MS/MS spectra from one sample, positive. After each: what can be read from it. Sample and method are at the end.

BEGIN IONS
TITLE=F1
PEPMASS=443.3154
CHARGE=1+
69.070 100 C5H9+
83.085 42 C6H11+
276.232 40
153.091 35 C9H13O2+
81.070 34 C6H9+
95.086 34 C7H11+
221.117 33 C13H17O3+
93.070 30 C7H9+
147.117 25 C11H15+
107.086 24 C8H11+
109.101 23 C8H13+
425.297 22
57.070 21 C4H9+
121.101 18
END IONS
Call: Composition C28H43O4+; not identified further. Observed at 7.6 min.

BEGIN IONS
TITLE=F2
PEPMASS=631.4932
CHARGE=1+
81.070 100 C6H9+
95.086 87 C7H11+
67.054 75 C5H7+
109.101 52 C8H13+
335.258 47 C21H35O3+
93.070 39 C7H9+
261.221 37 C18H29O+
121.101 35
123.117 31 C9H15+
107.086 28 C8H11+
135.117 26 C10H15+
79.054 22 C6H7+
149.132 20 C11H17+
133.101 19 C10H13+
END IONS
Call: Tentative composition C39H67O6+. Another ion of the same compound would help confirm this. Observed at 7.6 min.

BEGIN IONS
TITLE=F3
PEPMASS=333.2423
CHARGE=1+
69.070 100 C5H9+
315.231 55 C21H31O2+
149.132 33 C11H17+
83.085 29 C6H11+
125.132 27 C9H17+
57.070 22 C4H9+
191.107 16 C12H15O2+
107.085 12 C8H11+
245.153 12 C16H21O2+
95.085 11 C7H11+
93.070 11 C7H9+
293.058 10
121.101 10
89.060 9
END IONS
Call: Composition C21H33O3+; not identified further. Likely class: Prenol lipids. Observed at 7.6 min.

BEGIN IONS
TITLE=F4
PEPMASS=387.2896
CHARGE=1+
69.070 100 C5H9+
147.065 91
369.279 83 C25H37O2+
214.107 79
129.055 71 C6H9O3+
95.085 48 C7H11+
109.101 42 C8H13+
81.070 39 C6H9+
173.132 39 C13H17+
111.044 37 C6H7O2+
170.118 37
368.259 35
101.060 35 C5H9O2+
107.086 35 C8H11+
END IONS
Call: Composition C25H39O3+; not identified further. Observed at 7.6 min.

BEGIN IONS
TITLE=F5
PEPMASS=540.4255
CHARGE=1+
340.320 100 C21H42NO2+
540.426 59 precursor
283.263 44 C18H35O2+
123.117 39 C9H15+
102.091 28 C5H12NO+
81.070 13 C6H9+
341.324 12
84.081 6 C5H10N+
198.185 5 C12H24NO+
366.336 4 C23H44NO2+
284.266 4
62.060 4
184.170 4
95.085 3
END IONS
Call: Ion C31H58NO6+, likely [M+H]+ of C31H57NO6; structure open. Likely class: Fatty Acyls. Observed at 7.6 min.
Ranked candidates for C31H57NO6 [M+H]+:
  CCCCCCCCCCCCCCCC(=O)OCCN1C(C)(C)CC(OC(=O)CCC(=O)O)CC1(C)C (in silico) (0.23)
  none of these (0.77)

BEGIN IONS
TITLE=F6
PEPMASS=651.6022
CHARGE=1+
62.060 100 C2H8NO+
326.305 92 C20H40NO2+
184.073 16 C9H12O4+•
327.309 10
309.278 10 C20H37O2+
579.300 5
308.295 4
81.070 4
95.085 4
69.070 3
185.077 3
419.175 2
83.085 2
121.101 2
END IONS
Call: Composition C40H79N2O4+; not identified further. Likely class: Organonitrogen compounds. Observed at 7.6 min.

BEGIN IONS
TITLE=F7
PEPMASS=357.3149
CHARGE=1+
357.315 100 precursor
95.085 74 C7H11+
81.070 56 C6H9+
109.101 52 C8H13+
149.132 38 C11H17+
123.117 36 C9H15+
135.117 36 C10H15+
121.101 34
107.085 32 C8H11+
163.148 24 C12H19+
189.164 22 C14H21+
339.305 22 C25H39+
93.070 20 C7H9+
147.117 20 C11H15+
END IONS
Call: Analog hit: Protopanaxadiol | CC(C)=CCCC(C)(O)C1CCC2(C)C1C(O)CC1C3(C)CCC(O)C(C)(C)C3CCC12C | [M+H-2H2O]+ | delta -68.0626 | -C5H8. 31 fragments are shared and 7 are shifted. That gives C25H41O+. The formula is firmer than the structure. Observed at 7.6 min.

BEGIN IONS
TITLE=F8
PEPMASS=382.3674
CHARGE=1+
62.060 100 C2H8NO+
283.263 90 C18H35O2+
382.368 78 precursor
300.289 68 C18H38NO2+
83.085 19 C6H11+
55.055 17 C4H7+
284.266 11
301.293 8
81.070 6 C6H9+
95.086 5 C7H11+
109.101 4 C8H13+
126.128 4 C8H16N+
314.175 4
71.086 4
END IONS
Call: [M+H]+ of NAE 22:1, C24H47NO2 (rule-based lipid annotation). Observed at 7.7 min.

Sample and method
Organism or sample type: Alternaria
Acquired on: Q Exactive
Study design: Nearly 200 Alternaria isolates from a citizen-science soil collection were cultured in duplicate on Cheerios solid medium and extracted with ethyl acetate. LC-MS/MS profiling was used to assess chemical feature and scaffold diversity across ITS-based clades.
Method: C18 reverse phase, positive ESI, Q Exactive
Material: fungal culture extract
Time: 3 weeks
Extract: ethyl acetate
Title: Chemical and Genetic Fungal Diversity
